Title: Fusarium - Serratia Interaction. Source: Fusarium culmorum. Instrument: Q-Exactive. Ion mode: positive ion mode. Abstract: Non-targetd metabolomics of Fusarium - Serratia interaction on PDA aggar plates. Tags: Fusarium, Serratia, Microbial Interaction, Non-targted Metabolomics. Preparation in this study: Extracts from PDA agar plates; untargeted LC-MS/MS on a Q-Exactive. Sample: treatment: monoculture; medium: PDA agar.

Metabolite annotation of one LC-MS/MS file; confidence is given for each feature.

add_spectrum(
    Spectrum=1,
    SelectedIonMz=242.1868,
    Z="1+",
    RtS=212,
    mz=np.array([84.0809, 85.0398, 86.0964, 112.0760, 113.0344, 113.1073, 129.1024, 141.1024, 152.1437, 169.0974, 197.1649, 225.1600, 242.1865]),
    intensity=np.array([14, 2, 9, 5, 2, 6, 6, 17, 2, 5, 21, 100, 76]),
    ion=["C5H10N+", "", "C5H12N+", "C6H10NO+", "", "C6H13N2+", "C6H13N2O+", "C7H13N2O+", "", "C8H13N2O2+ (C4H11N lost)", "C11H21N2O+ (CH3NO lost)", "C12H21N2O2+ (NH3 lost)", "C12H24N3O2+ (precursor)"]
)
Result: Ion C12H24N3O2+, likely [M+H]+ of C12H23N3O2; structure open.
Possible structures for C12H23N3O2 [M+H]+ (probability): 3-(4-aminobutyl)-6-(2-methylpropyl)piperazine-2,5-dione, CC(C)CC1NC(=O)C(CCCCN)NC1=O, p=0.40; 3-(4-aminobutyl)-6-[(2S)-butan-2-yl]piperazine-2,5-dione, CCC(C)C1NC(=O)C(CCCCN)NC1=O (in silico), p=0.10; other, p=0.50

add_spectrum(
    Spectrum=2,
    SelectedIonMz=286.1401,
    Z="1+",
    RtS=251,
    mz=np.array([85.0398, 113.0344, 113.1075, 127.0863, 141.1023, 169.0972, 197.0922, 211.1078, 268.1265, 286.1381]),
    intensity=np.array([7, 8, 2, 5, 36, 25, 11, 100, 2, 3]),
    ion=["C3H5N2O+", "C4H5N2O2+", "", "C6H11N2O+", "C7H13N2O+", "C8H13N2O2+", "C9H13N2O3+ (C3H7NO2 lost)", "C10H15N2O3+ (C2H5NO2 lost)", "", "C12H20N3O5+ (precursor)"]
)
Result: Ion C12H20N3O5+, likely [M+H]+ of C12H19N3O5; structure open. Class: Carboxylic acids and derivatives.
Possible structures for C12H19N3O5 [M+H]+ (probability): CC(C)CC1NC(=O)C(CC(=O)NCC(=O)O)NC1=O (in silico), p=0.20; other, p=0.80

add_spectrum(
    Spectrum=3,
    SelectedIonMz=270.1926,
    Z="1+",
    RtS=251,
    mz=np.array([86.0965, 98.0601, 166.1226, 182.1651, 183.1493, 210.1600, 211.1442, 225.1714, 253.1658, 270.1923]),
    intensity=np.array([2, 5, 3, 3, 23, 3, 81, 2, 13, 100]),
    ion=["", "C5H8NO+", "", "", "C10H19N2O+ (C2H5N3O lost)", "", "C11H19N2O2+ (CH5N3 lost)", "", "C12H21N4O2+ (NH3 lost)", "C12H24N5O2+ (precursor)"]
)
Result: Ion formula C12H24N5O2+; adduct and structure open. Class: Carboxylic acids and derivatives.

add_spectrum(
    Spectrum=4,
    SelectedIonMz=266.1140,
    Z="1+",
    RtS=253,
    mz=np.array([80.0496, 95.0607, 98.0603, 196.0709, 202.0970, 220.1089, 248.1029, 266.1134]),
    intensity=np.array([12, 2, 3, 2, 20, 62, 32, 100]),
    ion=["C5H6N+", "", "C5H8NO+", "", "C11H12N3O+ (CH2O2 + H2O lost)", "C11H14N3O2+ (CH2O2 lost)", "C12H14N3O3+ (H2O lost)", "C12H16N3O4+ (precursor)"]
)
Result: Ion C12H16N3O4+, likely [M+H]+ of C12H15N3O4; structure open.

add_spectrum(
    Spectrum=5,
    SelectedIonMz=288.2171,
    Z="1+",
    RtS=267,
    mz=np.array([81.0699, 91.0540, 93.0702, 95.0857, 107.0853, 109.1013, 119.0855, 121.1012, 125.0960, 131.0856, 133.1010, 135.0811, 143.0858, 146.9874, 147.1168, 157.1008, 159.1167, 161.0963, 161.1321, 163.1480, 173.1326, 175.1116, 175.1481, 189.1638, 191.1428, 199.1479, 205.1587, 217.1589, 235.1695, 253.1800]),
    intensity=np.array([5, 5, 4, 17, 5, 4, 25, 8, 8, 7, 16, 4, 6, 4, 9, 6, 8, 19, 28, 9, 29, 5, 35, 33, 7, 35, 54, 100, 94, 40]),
    ion=["C6H9+", "C7H7+", "C7H9+", "C7H11+", "C8H11+", "C8H13+", "C9H11+", "C9H13+", "C8H13O+", "C10H11+", "C10H13+", "", "C11H11+", "", "C11H15+", "C12H13+", "C12H15+", "", "C12H17+", "C12H19+", "C13H17+", "C12H15O+", "C13H19+", "C14H21+ (CH9NO4 lost)", "C13H19O+ (C2H11NO3 lost)", "C15H19+ (H11NO4 lost)", "C14H21O+ (CH9NO3 lost)", "C15H21O+ (H9NO3 lost)", "C15H23O2+ (2 H2O + NH3 lost)", "C15H25O3+ (H2O + NH3 lost)"]
)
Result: Ion C15H30NO4+, likely [M+NH4]+ of C15H26O4; structure open. Class: Prenol lipids.

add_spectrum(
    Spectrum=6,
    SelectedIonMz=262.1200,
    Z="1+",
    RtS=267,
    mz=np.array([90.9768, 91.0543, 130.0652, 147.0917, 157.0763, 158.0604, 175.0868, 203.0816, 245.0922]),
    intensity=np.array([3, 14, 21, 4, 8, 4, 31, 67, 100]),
    ion=["", "C7H7+", "C9H8N+", "", "C10H9N2+", "", "C10H11N2O+ (C3H5NO2 lost)", "C11H11N2O2+ (C2H5NO lost)", "C13H13N2O3+ (NH3 lost)"]
)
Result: Ion formula C13H16N3O3+; adduct and structure open.

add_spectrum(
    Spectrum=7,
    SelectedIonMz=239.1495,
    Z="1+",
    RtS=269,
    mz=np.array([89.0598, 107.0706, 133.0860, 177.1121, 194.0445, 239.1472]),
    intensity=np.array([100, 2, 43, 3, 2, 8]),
    ion=["C4H9O2+", "", "C6H13O3+", "", "", "C10H23O6+ (precursor)"]
)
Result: Ion formula C10H23O6+; adduct and structure open. Possibly formed in the source.

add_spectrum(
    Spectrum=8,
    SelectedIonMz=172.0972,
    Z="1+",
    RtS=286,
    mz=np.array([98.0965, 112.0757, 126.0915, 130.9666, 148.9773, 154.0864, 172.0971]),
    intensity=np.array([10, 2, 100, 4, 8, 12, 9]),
    ion=["C6H12N+ (C2H2O3 lost)", "", "C7H12NO+ (CH2O2 lost)", "", "", "C8H12NO2+ (H2O lost)", "C8H14NO3+ (precursor)"]
)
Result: Ion C8H14NO3+, likely [M+H]+ of C8H13NO3; structure open.

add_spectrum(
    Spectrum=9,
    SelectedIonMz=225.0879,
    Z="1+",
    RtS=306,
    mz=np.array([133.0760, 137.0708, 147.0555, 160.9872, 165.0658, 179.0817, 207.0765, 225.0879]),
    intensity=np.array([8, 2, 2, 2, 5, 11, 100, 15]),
    ion=["C8H9N2+ (C2H4O4 lost)", "", "", "", "C8H9N2O2+ (C2H4O2 lost)", "C9H11N2O2+ (CH2O2 lost)", "C10H11N2O3+ (H2O lost)", "C10H13N2O4+ (precursor)"]
)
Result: Ion C10H13N2O4+, likely [M+H]+ of C10H12N2O4; structure open.
Possible structures for C10H12N2O4 [M+H]+ (probability): 3-[5-(2-carboxyethyl)pyrazin-2-yl]propanoic acid, O=C(O)CCc1cnc(CCC(=O)O)cn1, p=0.28; other, p=0.72

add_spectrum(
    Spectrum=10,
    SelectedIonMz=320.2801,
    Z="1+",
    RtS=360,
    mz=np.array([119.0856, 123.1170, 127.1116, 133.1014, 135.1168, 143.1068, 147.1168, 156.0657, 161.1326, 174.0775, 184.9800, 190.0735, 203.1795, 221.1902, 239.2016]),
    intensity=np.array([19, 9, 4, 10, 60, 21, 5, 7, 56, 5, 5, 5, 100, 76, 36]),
    ion=["C9H11+", "C9H15+", "C8H15O+", "C10H13+", "C10H15+", "C8H15O2+", "C11H15+", "", "C12H17+", "", "", "", "C15H23+", "C15H25O+ (C2H13NO3 lost)", "C15H27O2+ (C2H11NO2 lost)"]
)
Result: Best ion formula, uncertain: C17H38NO4+.

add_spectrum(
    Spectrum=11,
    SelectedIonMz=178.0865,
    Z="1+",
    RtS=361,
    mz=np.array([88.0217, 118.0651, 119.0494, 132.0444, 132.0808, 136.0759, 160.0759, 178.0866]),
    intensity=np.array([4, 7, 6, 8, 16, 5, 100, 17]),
    ion=["", "C8H8N+ (C2H4O2 lost)", "C8H7O+ (C2H5NO lost)", "C8H6NO+ (C2H6O lost)", "C9H10N+ (CH2O2 lost)", "C8H10NO+ (C2H2O lost)", "C10H10NO+ (H2O lost)", "C10H12NO2+ (precursor)"]
)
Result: Ion C10H12NO2+, likely [M+H]+ of C10H11NO2; structure open.
Possible structures for C10H11NO2 [M+H]+ (probability): 3-(2-hydroxyethyl)-1,3-dihydroindol-2-one, O=C1Nc2ccccc2C1CCO, p=0.09; 3-hydroxy-1,3,4,5-tetrahydro-1-benzazepin-2-one, O=C1Nc2ccccc2CCC1O, p=0.08; 3a-Hydroxyfuroindoline, OC12CCOC1Nc1ccccc12, p=0.04; CC1c2ccccc2NC(=O)C1O (in silico), p=0.03; other, p=0.76

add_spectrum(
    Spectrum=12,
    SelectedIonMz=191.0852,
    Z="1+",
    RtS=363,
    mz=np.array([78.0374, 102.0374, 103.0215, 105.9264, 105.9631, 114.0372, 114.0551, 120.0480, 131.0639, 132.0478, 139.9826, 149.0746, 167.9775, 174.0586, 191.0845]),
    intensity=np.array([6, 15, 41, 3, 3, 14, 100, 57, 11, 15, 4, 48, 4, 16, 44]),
    ion=["C2H8NS+", "C4H8NS+ (C3H7NO2 lost)", "C4H7OS+ (C3H8N2O lost)", "", "", "C5H8NS+ (C2H7NO2 lost)", "C5H8NO2+ (C2H7NS lost)", "C4H10NOS+ (C3H5NO lost)", "C5H11N2S+ (C2H4O2 lost)", "C5H10NOS+ (C2H5NO lost)", "", "C5H13N2OS+ (C2H2O lost)", "", "C7H12NO2S+ (NH3 lost)", "C7H15N2O2S+ (precursor)"]
)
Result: Ion formula C7H15N2O2S+; adduct and structure open. Class: Carboxylic acids and derivatives.

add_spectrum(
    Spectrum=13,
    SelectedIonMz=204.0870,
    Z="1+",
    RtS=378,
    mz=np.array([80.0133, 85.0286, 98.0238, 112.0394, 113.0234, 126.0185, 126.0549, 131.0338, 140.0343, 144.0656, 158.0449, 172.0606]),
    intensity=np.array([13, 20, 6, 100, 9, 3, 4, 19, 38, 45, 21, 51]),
    ion=["C4H2NO+", "C4H5O2+", "C4H4NO2+", "C5H6NO2+ (C3H8O3 lost)", "C5H5O3+ (C3H9NO2 lost)", "", "C6H8NO2+ (C2H6O3 lost)", "C5H7O4+ (C3H7NO lost)", "C6H6NO3+ (C2H8O2 lost)", "C6H10NO3+ (C2H4O2 lost)", "C6H8NO4+ (C2H6O lost)", "C7H10NO4+ (CH4O lost)"]
)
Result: Ion formula C8H14NO5+; adduct and structure open.

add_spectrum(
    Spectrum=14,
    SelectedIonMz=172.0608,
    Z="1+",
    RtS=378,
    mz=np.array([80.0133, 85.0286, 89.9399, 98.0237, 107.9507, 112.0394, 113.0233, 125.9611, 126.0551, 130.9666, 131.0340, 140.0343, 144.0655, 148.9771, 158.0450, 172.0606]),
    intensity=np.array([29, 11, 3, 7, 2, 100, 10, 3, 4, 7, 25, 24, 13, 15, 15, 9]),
    ion=["C4H2NO+ (C3H8O3 lost)", "C4H5O2+ (C3H5NO2 lost)", "", "C4H4NO2+ (C3H6O2 lost)", "", "C5H6NO2+ (C2H4O2 lost)", "C5H5O3+ (C2H5NO lost)", "", "C6H8NO2+ (CH2O2 lost)", "", "C5H7O4+ (C2H3N lost)", "C6H6NO3+ (CH4O lost)", "C6H10NO3+ (CO lost)", "", "C6H8NO4+ (CH2 lost)", "C7H10NO4+ (precursor)"]
)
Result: Ion formula C7H10NO4+; adduct and structure open. Class: Carboxylic acids and derivatives.

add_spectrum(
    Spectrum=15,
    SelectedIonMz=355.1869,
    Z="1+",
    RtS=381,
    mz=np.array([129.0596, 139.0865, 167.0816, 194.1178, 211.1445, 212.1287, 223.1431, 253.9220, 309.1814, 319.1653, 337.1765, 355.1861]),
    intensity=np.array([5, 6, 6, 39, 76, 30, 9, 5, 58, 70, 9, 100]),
    ion=["", "C7H11N2O+", "C8H11N2O2+", "C11H16NO2+", "C11H19N2O2+", "C11H18NO3+", "", "", "C16H25N2O4+ (CH2O2 lost)", "C17H23N2O4+ (2 H2O lost)", "C17H25N2O5+ (H2O lost)", "C17H27N2O6+ (precursor)"]
)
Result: Ion C17H27N2O6+, likely [M+H]+ of C17H26N2O6; structure open.
Possible structures for C17H26N2O6 [M+H]+ (probability): CC(C)CC1C(=O)N2CCCC2C2(O)OC(C(=O)O)(C(C)C)C(=O)N12, p=0.27; other, p=0.73

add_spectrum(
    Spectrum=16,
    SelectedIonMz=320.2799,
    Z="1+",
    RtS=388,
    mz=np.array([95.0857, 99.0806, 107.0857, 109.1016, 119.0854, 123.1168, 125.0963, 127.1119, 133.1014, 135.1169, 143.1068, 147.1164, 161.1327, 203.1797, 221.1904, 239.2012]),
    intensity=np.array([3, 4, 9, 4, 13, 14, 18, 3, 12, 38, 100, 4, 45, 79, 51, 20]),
    ion=["", "", "C8H11+", "", "C9H11+", "C9H15+", "C8H13O+", "", "C10H13+", "C10H15+", "C8H15O2+", "", "C12H17+", "C15H23+", "C15H25O+ (C2H13NO3 lost)", "C15H27O2+ (C2H11NO2 lost)"]
)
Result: Best ion formula, uncertain: C17H38NO4+.

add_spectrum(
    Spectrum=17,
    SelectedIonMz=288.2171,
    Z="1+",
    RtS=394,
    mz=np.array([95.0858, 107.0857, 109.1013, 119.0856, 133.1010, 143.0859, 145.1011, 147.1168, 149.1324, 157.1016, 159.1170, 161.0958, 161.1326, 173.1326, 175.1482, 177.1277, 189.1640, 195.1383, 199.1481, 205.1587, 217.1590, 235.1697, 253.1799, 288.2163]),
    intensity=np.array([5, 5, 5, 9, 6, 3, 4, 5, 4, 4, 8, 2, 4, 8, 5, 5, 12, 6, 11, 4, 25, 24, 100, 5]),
    ion=["C7H11+", "C8H11+", "C8H13+", "C9H11+", "C10H13+", "", "", "C11H15+", "", "C12H13+", "C12H15+", "", "", "C13H17+", "C13H19+", "C12H17O+", "C14H21+ (CH9NO4 lost)", "C12H19O2+ (C3H11NO2 lost)", "C15H19+ (H11NO4 lost)", "", "C15H21O+ (H9NO3 lost)", "C15H23O2+ (2 H2O + NH3 lost)", "C15H25O3+ (H2O + NH3 lost)", "C15H30NO4+ (precursor)"]
)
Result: Ion C15H30NO4+, likely [M+NH4]+ of C15H26O4; structure open. Class: Prenol lipids.

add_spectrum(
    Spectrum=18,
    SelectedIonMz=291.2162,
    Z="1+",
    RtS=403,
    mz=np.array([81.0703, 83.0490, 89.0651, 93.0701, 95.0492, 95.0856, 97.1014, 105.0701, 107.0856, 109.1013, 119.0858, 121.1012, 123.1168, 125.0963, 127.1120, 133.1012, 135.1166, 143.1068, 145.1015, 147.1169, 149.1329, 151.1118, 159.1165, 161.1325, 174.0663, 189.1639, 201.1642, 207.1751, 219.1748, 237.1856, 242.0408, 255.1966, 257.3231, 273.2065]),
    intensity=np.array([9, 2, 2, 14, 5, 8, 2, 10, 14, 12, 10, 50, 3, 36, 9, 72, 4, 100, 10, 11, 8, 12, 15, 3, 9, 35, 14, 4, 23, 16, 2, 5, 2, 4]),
    ion=["C6H9+", "", "", "C7H9+", "C6H7O+", "C7H11+", "", "C8H9+", "C8H11+", "C8H13+", "C9H11+", "C9H13+", "", "C8H13O+", "C8H15O+", "C10H13+", "C10H15+", "C8H15O2+", "C11H13+", "C11H15+", "C11H17+", "C10H15O+", "C12H15+", "", "", "C14H21+", "C15H21+ (H10O5 lost)", "", "C15H23O+ (H8O4 lost)", "C15H25O2+ (3 H2O lost)", "", "C15H27O3+ (2 H2O lost)", "", ""]
)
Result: Ion C15H31O5+, likely [M+H]+ of C15H30O5; structure open. Class: Prenol lipids.
